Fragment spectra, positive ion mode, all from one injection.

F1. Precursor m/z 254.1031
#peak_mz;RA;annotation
137.0599;100;C8H9O2+
179.0705;21;C10H11O3+ (C2H5NO2 lost)
76.0394;13;C2H6NO2+
Call: Likely formula C12H15NO5 ([M+H]+, ion C12H16NO5+). Class: Carboxylic acids and derivatives. Observed at 197 s.
Ranked candidates for C12H15NO5 [M+H]+: 0.15 2-[3-(4-hydroxy-3-methoxyphenyl)propanoylamino]acetic acid, COc1cc(CCC(=O)NCC(=O)O)ccc1O (in silico); 0.85 none of these

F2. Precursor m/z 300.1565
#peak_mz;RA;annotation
113.0712;100;C5H9N2O+
141.0662;82;C6H9N2O2+
70.0653;73;C4H8N+
254.1503;70;C12H20N3O3+ (CH2O2 lost)
86.0966;65;C5H12N+
183.1133;51;C9H15N2O2+
169.0612;41;C7H9N2O3+
155.1181;35;C8H15N2O+
116.0708;32;C5H10NO2+
70.0289;32;C3H4NO+
Call: Composition C13H22N3O5+; not identified further. Another ion of the same compound would help confirm this. Observed at 199 s.

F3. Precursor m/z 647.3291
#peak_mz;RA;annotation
84.0445;100;C4H6NO+
126.0552;94;C6H8NO2+
86.0966;90;C5H12N+
70.0653;73;C4H8N+
228.1345;69;C10H18N3O3+
116.0708;65;C5H10NO2+
217.1186;51;C9H17N2O4+
74.0602;50;C3H8NO+
329.1821;44;
200.1399;39;C9H18N3O2+
Call: Likely formula C27H46N6O12 ([M+H]+, ion C27H47N6O12+). Observed at 200 s.

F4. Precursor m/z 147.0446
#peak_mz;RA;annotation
119.0493;100;C8H7O+ (CO lost)
147.0443;70;C9H7O2+ precursor
91.0543;60;C7H7+ benzyl/tropylium
84.0809;17;
65.0387;5;C5H5+ (C4H2O2 lost)
123.9648;3;
130.0865;3;
Call: [M+H-H2O]+ of p-coumaric acid (C9H8O3); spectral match. O=C(O)C=Cc1ccc(O)cc1. (Phenylpropanoids and polyketides / Cinnamic acids and derivatives). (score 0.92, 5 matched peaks). Observed at 203 s.

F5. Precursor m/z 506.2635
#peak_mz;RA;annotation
70.0652;100;C4H8N+
136.0759;35;C8H10NO+
228.1343;17;C10H18N3O3+
84.0444;16;C4H6NO+
233.1284;16;C13H17N2O2+
84.0809;14;C5H10N+
506.2620;14;C24H36N5O7+ precursor
389.1815;13;C19H25N4O5+
246.1450;13;C10H20N3O4+
229.1180;12;C10H17N2O4+
Call: Likely formula C24H35N5O7 ([M+H]+, ion C24H36N5O7+). Class: Polypeptides. Observed at 204 s.
Ranked candidates for C24H35N5O7 [M+H]+: 0.22 CC(C)C(NC(=O)C(CCC(N)=O)NC(=O)C(Cc1ccc(O)cc1)NC(=O)C1CCCN1)C(=O)O (in silico); 0.78 none of these

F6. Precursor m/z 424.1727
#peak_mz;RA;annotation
102.0552;100;C4H8NO2+
120.0810;79;C8H10N+
259.0929;67;C10H15N2O6+
231.0975;64;C9H15N2O5+
84.0446;63;C4H6NO+
249.1235;32;C13H17N2O3+
130.0654;31;C9H8N+
70.0653;29;C4H8N+
168.0659;27;C8H10NO3+
84.0809;25;C5H10N+
Call: Likely formula C19H25N3O8 ([M+H]+, ion C19H26N3O8+). Observed at 207 s.

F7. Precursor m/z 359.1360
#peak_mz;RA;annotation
313.1295;100;C16H17N4O3+ (CH2O2 lost)
86.0966;46;C5H12N+
70.0653;46;C4H8N+
295.1189;44;C16H15N4O2+ (CH2O2 + H2O lost)
130.0653;42;C9H8N+
99.0555;42;C4H7N2O+
159.0918;41;C10H11N2+
84.0445;29;C4H6NO+
127.0504;29;C5H7N2O2+
72.0809;27;C4H10N+
Call: Likely formula C17H18N4O5 ([M+H]+, ion C17H19N4O5+). Class: Carboxylic acids and derivatives. Observed at 209 s.
Ranked candidates for C17H18N4O5 [M+H]+: 0.09 CN1CC(=O)N(CC(=O)NC(Cc2c[nH]c3ccccc23)C(=O)O)C1=O (in silico); 0.03 CC1NC(=O)N(CC(=O)NC(Cc2c[nH]c3ccccc23)C(=O)O)C1=O (in silico); 0.88 none of these

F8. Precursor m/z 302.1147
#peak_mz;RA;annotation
130.0654;100;C9H8N+
86.0965;12;
284.1027;12;C15H14N3O3+ (H2O lost)
256.1087;12;C14H14N3O2+ (CH2O2 lost)
188.0708;10;C11H10NO2+
170.0602;10;C11H8NO+
185.0716;9;C11H9N2O+
84.0809;7;C5H10N+
302.1151;6;C15H16N3O4+ precursor
70.0653;5;C4H8N+
Call: Composition C15H16N3O4+; not identified further. Another ion of the same compound would help confirm this. Observed at 210 s.

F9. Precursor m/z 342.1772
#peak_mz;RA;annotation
117.0912;100;C6H13O2+
127.0755;38;C7H11O2+
163.0967;30;C7H15O4+
109.0650;16;C7H9O+
99.0806;16;C6H11O+
70.0652;15;
84.0808;14;
85.0284;11;C4H5O2+
81.0700;8;C6H9+
86.0965;8;
Call: Likely formula C13H24O9 ([M+NH4]+, ion C13H28NO9+). Class: Fatty Acyls. Observed at 210 s.

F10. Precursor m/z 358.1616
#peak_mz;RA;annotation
84.0445;100;C4H6NO+
86.0965;76;C5H12N+
70.0653;44;C4H8N+
130.0501;41;C5H8NO3+
227.0663;28;C9H11N2O5+
84.0809;28;C5H10N+
183.1131;28;C9H15N2O2+
129.0661;27;C5H9N2O2+
358.1596;25;C15H24N3O7+ precursor
155.1179;21;C8H15N2O+
Call: Best ion formula, uncertain: C15H24N3O7+. Another ion of the same compound would help confirm this. Observed at 213 s.

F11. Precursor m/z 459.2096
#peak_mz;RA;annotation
86.0965;100;C5H12N+
116.0708;49;C5H10NO2+
70.0652;39;C4H8N+
208.0290;17;
88.0394;16;C3H6NO2+
182.0497;14;
84.0809;13;C5H10N+
231.0616;11;C8H11N2O6+
185.0561;9;C7H9N2O4+
344.1453;8;C14H22N3O7+
Call: Likely formula C19H30N4O9 ([M+H]+, ion C19H31N4O9+). Observed at 214 s.
Ranked candidates for C19H30N4O9 [M+H]+: 0.05 CC(C)CC(NC(=O)C(CC(=O)O)NC(=O)C(N)CC(=O)O)C(=O)N1CCCC1C(=O)O (in silico); 0.05 CCC(C)C(NC(=O)C(CC(=O)O)NC(=O)C(N)CC(=O)O)C(=O)N1CCCC1C(=O)O (in silico); 0.90 none of these

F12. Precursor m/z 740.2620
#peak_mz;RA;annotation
177.0549;100;C10H9O3+
309.0971;41;C15H17O7+
145.0287;34;C9H5O2+
70.0653;15;
441.1393;9;C20H25O11+
117.0335;6;C8H5O+
84.0808;6;
86.0965;4;
85.0285;4;C4H5O2+
133.0501;4;
Call: Likely formula C30H42O20 ([M+NH4]+, ion C30H46NO20+). Class: Cinnamic acids and derivatives. Observed at 214 s.
Ranked candidates for C30H42O20 [M+NH4]+: 0.09 COc1cc(C=CC(=O)OCC2OC(OC3C(O)COC(OC4COC(OC5COC(O)C(O)C5O)C(O)C4O)C3O)C(O)C2O)ccc1O; 0.07 COc1cc(C=CC(=O)OCC2OC(OC3C(O)COC(OC4COC(O)C(O)C4O)C3O)C(OC3OCC(O)C(O)C3O)C2O)ccc1O; 0.04 COc1cc(C=CC(=O)OCC2OC(OC3C(OC4OCC(O)C(O)C4O)COC(OC(CO)C(O)C(O)C=O)C3O)C(O)C2O)ccc1O; 0.80 none of these

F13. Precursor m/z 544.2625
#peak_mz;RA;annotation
86.0965;100;C5H12N+
70.0653;78;C4H8N+
187.0716;52;C7H11N2O4+
84.0445;49;C4H6NO+
429.1971;46;C18H29N4O8+
130.0500;45;C5H8NO3+
116.0707;45;C5H10NO2+
102.0550;43;C4H8NO2+
141.0661;29;C6H9N2O2+
84.0809;28;C5H10N+
Call: Likely formula C23H37N5O10 ([M+H]+, ion C23H38N5O10+). Class: Carboxylic acids and derivatives. Observed at 216 s.

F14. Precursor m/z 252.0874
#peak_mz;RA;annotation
177.0548;100;C10H9O3+ (C2H5NO2 lost)
145.0286;64;C9H5O2+
117.0336;29;C8H5O+
149.0600;9;C9H9O2+
89.0386;8;C7H5+
146.0962;4;C10H12N+
206.1175;4;
Call: Composition C12H14NO5+; not identified further. Observed at 217 s.

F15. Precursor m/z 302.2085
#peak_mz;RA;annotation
86.0965;100;C5H12N+
72.0808;50;C4H10N+
157.1337;49;C8H17N2O+
185.1287;27;C9H17N2O2+
130.0654;17;C9H8N+
171.1130;15;C8H15N2O2+
143.1181;14;C7H15N2O+
132.1021;7;C6H14NO2+
203.1396;6;C9H19N2O3+ (C5H9NO lost)
118.0862;5;C5H12NO2+
Call: Likely formula C14H27N3O4 ([M+H]+, ion C14H28N3O4+). Observed at 217 s.

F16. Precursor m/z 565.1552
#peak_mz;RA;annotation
127.0391;100;C6H7O3+
295.0599;61;C17H11O5+
427.1025;56;C22H19O9+
511.1234;56;C26H23O11+ (3 H2O lost)
379.0807;46;
325.0706;45;C18H13O6+
409.0918;45;
349.0707;40;
307.0600;38;C18H11O5+
321.0756;36;C19H13O5+
Call: Ion C26H29O14+; neutral C26H28O14, RDBE 13; structure open. Observed at 218 s.

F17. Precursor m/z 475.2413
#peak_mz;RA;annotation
86.0965;100;C5H12N+
247.1289;19;C10H19N2O5+
70.0653;15;C4H8N+
201.1238;14;C9H17N2O3+
72.0809;14;C4H10N+
84.0809;13;C5H10N+
229.1184;12;C10H17N2O4+
475.2411;12;C20H35N4O9+ precursor
88.0393;8;C3H6NO2+
70.0289;7;C3H4NO+
Call: Likely formula C20H34N4O9 ([M+H]+, ion C20H35N4O9+). Class: Polypeptides. Observed at 219 s.

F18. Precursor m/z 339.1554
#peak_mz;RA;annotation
151.0392;100;C8H7O3+
141.0659;42;C6H9N2O2+
84.0809;18;C5H10N+
213.0872;17;C9H13N2O4+
195.0766;17;C9H11N2O3+
234.1124;13;C13H16NO3+
129.1023;12;C6H13N2O+
189.1237;12;C8H17N2O3+
339.1569;8;C16H23N2O6+ precursor
127.0392;6;C6H7O3+
Call: Likely formula C16H22N2O6 ([M+H]+, ion C16H23N2O6+). Class: Carboxylic acids and derivatives. Observed at 219 s.
Ranked candidates for C16H22N2O6 [M+H]+: 0.06 COc1cccc(C(=O)NCCCCC(NC(C)=O)C(=O)O)c1O (in silico); 0.05 COc1cc(C(=O)NCCCCC(NC(C)=O)C(=O)O)ccc1O (in silico); 0.05 COc1ccc(O)c(C(=O)NCCCCC(NC(C)=O)C(=O)O)c1 (in silico); 0.84 none of these

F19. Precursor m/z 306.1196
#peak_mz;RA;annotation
86.0965;100;C5H12N+
260.1128;34;C11H18NO6+ (CH2O2 lost)
242.1025;30;C11H16NO5+ (CH2O2 + H2O lost)
128.0343;23;C5H6NO3+
196.0973;19;C10H14NO3+
132.1020;18;C6H14NO2+
129.0181;15;C5H5O4+
224.0922;12;C11H14NO4+ (CH6O4 lost)
69.0699;11;C5H9+
139.0028;11;
Call: Composition C12H20NO8+; not identified further. Class: Carboxylic acids and derivatives. Observed at 220 s.

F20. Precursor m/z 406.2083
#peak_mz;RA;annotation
227.1279;100;C12H19O4+
209.1173;53;C12H17O3+
85.0649;50;C5H9O+
149.0963;29;C10H13O+
191.1068;29;C12H15O2+
131.0857;28;C10H11+
167.1067;15;C10H15O2+
145.1014;14;C11H13+
84.0809;12;
85.0286;11;C4H5O2+
Call: Composition C18H32NO9+; not identified further. Class: Fatty Acyls. Observed at 220 s.

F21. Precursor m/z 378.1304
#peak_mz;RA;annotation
70.0288;100;C3H4NO+
120.0810;94;C8H10N+
86.0965;41;C5H12N+
70.0652;37;C4H8N+
332.1241;36;C16H18N3O5+ (CH2O2 lost)
201.1238;30;
136.0758;29;C8H10NO+
84.0808;25;C5H10N+
116.0707;23;C5H10NO2+
217.0976;17;C12H13N2O2+
Call: Likely formula C17H19N3O7 ([M+H]+, ion C17H20N3O7+). Observed at 220 s.
Ranked candidates for C17H19N3O7 [M+H]+: 0.15 O=C(O)CC(NC(=O)CC1NC(=O)C(Cc2ccccc2)NC1=O)C(=O)O; 0.04 O=C(O)CC1NC(=O)C(CC(=O)O)NC(=O)C(Cc2ccccc2)NC1=O (in silico); 0.81 none of these

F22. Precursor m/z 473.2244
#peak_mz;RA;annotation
86.0965;100;C5H12N+
70.0652;81;C4H8N+
116.0708;53;C5H10NO2+
245.0770;48;C9H13N2O6+
84.0445;38;C4H6NO+
84.0808;35;C5H10N+
229.1543;29;C11H21N2O3+
102.0551;28;C4H8NO2+
88.0394;22;C3H6NO2+
358.1602;21;C15H24N3O7+
Call: Likely formula C20H32N4O9 ([M+H]+, ion C20H33N4O9+). Observed at 220 s.

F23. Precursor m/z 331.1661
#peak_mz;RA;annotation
212.1074;100;C14H14NO+
254.1177;82;C16H16NO2+ (C2H7NO2 lost)
240.1019;65;C15H14NO2+ (C3H9NO2 lost)
331.1663;50;C18H23N2O4+ precursor
239.1173;43;C15H15N2O+ (C3H8O3 lost)
282.1130;40;C17H16NO3+ (CH7NO lost)
296.1284;26;C18H18NO3+ (H2O + NH3 lost)
184.1123;25;C13H14N+
86.0965;22;C5H12N+
84.0810;20;C5H10N+
Call: Composition C18H23N2O4+; not identified further. Observed at 224 s.

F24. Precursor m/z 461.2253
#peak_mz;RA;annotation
285.0760;100;C16H13O5+
86.0965;62;C5H12N+
72.0809;41;C4H10N+
270.0524;13;
84.0810;12;C5H10N+
88.0394;10;C3H6NO2+
201.1233;9;C9H17N2O3+
74.0601;8;C3H8NO+
70.0653;8;C4H8N+
70.0289;7;C3H4NO+
Call: Likely formula C19H32N4O9 ([M+H]+, ion C19H33N4O9+). Observed at 224 s.

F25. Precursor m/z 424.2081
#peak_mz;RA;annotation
215.1393;100;C10H19N2O3+
86.0965;63;C5H12N+
102.0551;40;C4H8NO2+
170.1177;33;C9H16NO2+
70.0652;27;C4H8N+
136.0758;27;C8H10NO+
243.1341;27;C11H19N2O4+
265.1182;27;C13H17N2O4+
84.0808;23;C5H10N+
146.0602;22;C9H8NO+
Call: Likely formula C20H29N3O7 ([M+H]+, ion C20H30N3O7+). Class: Polypeptides. Observed at 225 s.

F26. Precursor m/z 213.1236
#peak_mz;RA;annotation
70.0653;100;C4H8N+
213.1236;27;C10H17N2O3+ precursor
116.0708;16;C5H10NO2+ (C5H7NO lost)
Call: Composition C10H17N2O3+; not identified further. Observed at 226 s.

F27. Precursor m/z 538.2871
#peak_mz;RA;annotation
209.1538;100;C13H21O2+
70.0652;63;
84.0809;38;
133.1013;30;C10H13+
213.1237;30;
69.0336;25;C4H5O+
227.1640;24;C13H23O3+
115.0392;20;C5H7O3+
86.0965;20;
133.0497;20;C5H9O4+
Call: Composition C24H44NO12+; not identified further. Observed at 229 s.

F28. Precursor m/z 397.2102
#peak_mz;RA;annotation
116.0708;100;C5H10NO2+
173.0924;98;C7H13N2O3+
70.0653;49;C4H8N+
86.0965;26;C5H12N+
84.0809;18;C5H10N+
84.0445;17;C4H6NO+
197.1286;14;C10H17N2O2+
129.0658;9;C5H9N2O2+
203.0823;6;C11H11N2O2+
249.0867;6;C12H13N2O4+
Call: Likely formula C18H28N4O6 ([M+H]+, ion C18H29N4O6+). Class: Polypeptides. Observed at 230 s.
Ranked candidates for C18H28N4O6 [M+H]+: 0.19 CCC(C)C(NC(=O)C1CCC(=O)N1)C(=O)NCC(=O)N1CCCC1C(=O)O (in silico); 0.05 CC(C)CC(NC(=O)C1CCC(=O)N1)C(=O)NCC(=O)N1CCCC1C(=O)O; 0.76 none of these

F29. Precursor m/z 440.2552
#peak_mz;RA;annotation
147.0443;100;C9H7O2+
440.2558;74;C25H34N3O4+ precursor
86.0965;73;C5H12N+
206.1180;68;C12H16NO2+
116.0709;50;C5H10NO2+
72.0809;47;C4H10N+
70.0653;37;C4H8N+
294.2184;37;C16H28N3O2+
107.0492;29;C7H7O+
119.0495;25;C8H7O+
Call: Likely formula C25H33N3O4 ([M+H]+, ion C25H34N3O4+). Observed at 230 s.
Ranked candidates for C25H33N3O4 [M+H]+: 0.06 O=C(C=Cc1ccc(O)cc1)NCCCCNCCCNC(=O)CCc1ccc(O)cc1 (in silico); 0.04 NCCCCN(CCCNC(=O)CCc1ccc(O)cc1)C(=O)C=Cc1ccc(O)cc1 (in silico); 0.90 none of these

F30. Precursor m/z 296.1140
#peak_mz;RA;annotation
120.0809;100;C8H10N+
166.0865;34;C9H12NO2+
85.0285;31;C4H5O2+
182.1288;14;
181.0495;13;C9H9O4+
114.0663;10;
191.1176;7;
103.0544;6;C8H7+
84.0810;5;C5H10N+
140.0821;4;
Call: Likely formula C14H17NO6 ([M+H]+, ion C14H18NO6+). Class: Carboxylic acids and derivatives. Observed at 233 s.
Ranked candidates for C14H17NO6 [M+H]+: 0.20 O=C(CCC(O)C(=O)O)NC(Cc1ccccc1)C(=O)O (in silico); 0.03 2-[[(1R)-1-carboxy-2-phenylethyl]amino]pentanedioic acid, O=C(O)CCC(NC(Cc1ccccc1)C(=O)O)C(=O)O; 0.77 none of these

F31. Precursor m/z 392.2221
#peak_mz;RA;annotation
215.1393;100;C10H19N2O3+
86.0965;83;C5H12N+
120.0810;61;C8H10N+
233.1317;59;C10H21N2O2S+
74.0601;49;C3H8NO+
56.0498;49;C3H6N+
169.1337;46;C9H17N2O+
116.0708;35;C5H10NO2+
102.0552;32;C4H8NO2+
170.1177;30;C9H16NO2+
Call: Likely formula C17H33N3O5S ([M+H]+, ion C17H34N3O5S+). Observed at 233 s.

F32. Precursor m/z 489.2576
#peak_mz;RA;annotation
86.0965;100;C5H12N+
261.1446;26;C11H21N2O5+
201.1236;23;C9H17N2O3+
229.1186;16;C10H17N2O4+
70.0652;14;C4H8N+
148.0607;8;C5H10NO4+
84.0809;8;C5H10N+
342.2025;6;C16H28N3O5+
170.0601;5;C11H8NO+
213.1230;5;C10H17N2O3+
Call: Likely formula C21H36N4O9 ([M+H]+, ion C21H37N4O9+). Class: Polypeptides. Observed at 235 s.

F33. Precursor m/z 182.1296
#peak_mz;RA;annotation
182.1291;100;C9H16N3O+ precursor
139.0742;45;C6H9N3O+•
126.0664;23;C5H8N3O+ (C4H8 lost)
140.0821;11;C6H10N3O+ (C3H6 lost)
124.0509;10;C5H6N3O+ (C4H10 lost)
112.1124;5;C7H14N+ (C2H2N2O lost)
153.0899;4;
113.9640;4;
136.0758;3;C8H10NO+ (CH6N2 lost)
70.0653;2;C4H8N+
Call: Likely formula C9H15N3O ([M+H]+, ion C9H16N3O+). Observed at 235 s.

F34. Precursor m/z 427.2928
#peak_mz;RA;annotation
70.0653;100;C4H8N+
215.1393;91;C10H19N2O3+
86.0965;28;C5H12N+
72.0809;17;C4H10N+
84.0809;10;C5H10N+
185.1647;6;C10H21N2O+
116.0707;5;C5H10NO2+
213.1601;3;
Call: Likely formula C21H38N4O5 ([M+H]+, ion C21H39N4O5+). Class: Polypeptides. Observed at 237 s.
Ranked candidates for C21H38N4O5 [M+H]+: 0.15 CC(C)CC(NC(=O)C(N)C(C)C)C(=O)N1CCCC1C(=O)NC(C(=O)O)C(C)C; 0.07 CCC(C)C(NC(=O)C(N)C(C)C)C(=O)N1CCCC1C(=O)NC(C(=O)O)C(C)C (in silico); 0.78 none of these

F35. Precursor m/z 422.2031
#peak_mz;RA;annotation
165.0912;100;C10H13O2+
161.0964;95;C11H13O+
207.1018;77;C12H15O3+
137.0964;62;C9H13O+
84.0808;53;
225.1133;43;C12H17O4+
387.1641;31;C18H27O9+ (H2O + NH3 lost)
109.1013;31;C8H13+
107.0491;29;C7H7O+
70.0652;26;
Call: Composition C18H32NO10+; not identified further. Observed at 239 s.

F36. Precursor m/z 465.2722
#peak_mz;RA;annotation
136.0759;100;C8H10NO+
72.0809;68;C4H10N+
235.1079;40;C12H15N2O3+
207.1130;35;C11H15N2O2+
231.1705;25;C11H23N2O3+
86.0966;14;C5H12N+
84.0809;12;C5H10N+
334.1762;11;C17H24N3O4+
70.0652;7;C4H8N+
55.0545;6;C4H7+
Call: Likely formula C23H36N4O6 ([M+H]+, ion C23H37N4O6+). Observed at 240 s.

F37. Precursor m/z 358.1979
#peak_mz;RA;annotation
86.0965;100;C5H12N+
116.0707;95;C5H10NO2+
70.0652;48;C4H8N+
84.0810;12;C5H10N+
225.1237;9;C11H17N2O3+
84.0445;8;C4H6NO+
72.0809;6;C4H10N+
215.1392;5;C10H19N2O3+
229.1550;5;C11H21N2O3+
112.0395;4;C5H6NO2+
Call: Likely formula C16H27N3O6 ([M+H]+, ion C16H28N3O6+). Observed at 240 s.
Ranked candidates for C16H27N3O6 [M+H]+: 0.12 CCC(C)C(NC(=O)C(CO)NC(C)=O)C(=O)N1CCCC1C(=O)O (in silico); 0.88 none of these

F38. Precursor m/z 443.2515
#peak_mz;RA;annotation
86.0965;100;C5H12N+
72.0809;45;C4H10N+
116.0707;33;C5H10NO2+
215.1391;26;C10H19N2O3+
70.0653;25;C4H8N+
187.1441;23;C9H19N2O2+
187.1082;21;C8H15N2O3+
215.1035;16;C9H15N2O4+
229.1551;15;C11H21N2O3+
84.0809;13;C5H10N+
Call: Likely formula C20H34N4O7 ([M+H]+, ion C20H35N4O7+). Observed at 244 s.

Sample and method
Organism: Mus musculus
Instrument: Q Exactive
Run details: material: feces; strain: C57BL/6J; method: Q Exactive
Data set: Hyperglycemic Gut Antibiotic Resilience
